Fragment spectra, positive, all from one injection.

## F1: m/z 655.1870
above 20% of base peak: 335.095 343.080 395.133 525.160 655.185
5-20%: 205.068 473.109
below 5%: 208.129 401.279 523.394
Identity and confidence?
No annotation. RT 113 s.

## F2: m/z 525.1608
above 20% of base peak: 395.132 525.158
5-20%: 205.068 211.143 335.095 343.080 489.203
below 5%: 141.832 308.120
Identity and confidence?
Unassigned. RT 115 s.

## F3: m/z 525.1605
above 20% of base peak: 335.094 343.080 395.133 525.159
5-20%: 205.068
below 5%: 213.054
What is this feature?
No confident match or formula. RT 114 s.

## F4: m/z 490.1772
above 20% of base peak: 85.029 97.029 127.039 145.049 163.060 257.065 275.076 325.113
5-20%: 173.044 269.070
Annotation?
C17H32NO15+; most likely C17H28O15 as [M+NH4]+. No structure assigned. Estimated probability 0.98. RT 112 s.
Peak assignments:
  325.113 C12H21O10+
  257.065 C11H13O7+
  173.044 C7H9O5+
  163.060 C6H11O5+
  145.049 C6H9O4+
  127.039 C6H7O3+
  97.029 C5H5O2+
  85.029 C4H5O2+

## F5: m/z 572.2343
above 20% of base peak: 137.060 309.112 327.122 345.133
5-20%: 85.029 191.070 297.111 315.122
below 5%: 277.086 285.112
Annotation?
C26H38NO13+; most likely C26H34O13 as [M+NH4]+. No structure assigned. Estimated probability 0.99. RT 117 s.
Chance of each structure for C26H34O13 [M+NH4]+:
  COc1cc(C2OCC(O)(Cc3ccc(OC4OC(CO)C(O)C(O)C4O)c(OC)c3)C2(O)CO)ccc1O 0.06
  COc1cc(CC2(O)COC(c3ccc(OC4OC(CO)C(O)C(O)C4O)c(OC)c3)C2(O)CO)ccc1O 0.04
  not listed 0.90
Peak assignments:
  345.133 C19H21O6+
  315.122 C18H19O5+
  309.112 C19H17O4+
  297.111 C18H17O4+
  285.112 C17H17O4+
  191.070 C11H11O3+
  137.060 C8H9O2+
  85.029 C4H5O2+

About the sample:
Organism or sample type: Euonymus atropurpureus
MS platform: Orbitrap Fusion
Study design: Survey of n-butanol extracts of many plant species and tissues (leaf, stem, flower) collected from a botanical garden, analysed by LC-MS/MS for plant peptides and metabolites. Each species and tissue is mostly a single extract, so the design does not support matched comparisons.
Material: stem
Setting: botanical garden, adult live plants
Study: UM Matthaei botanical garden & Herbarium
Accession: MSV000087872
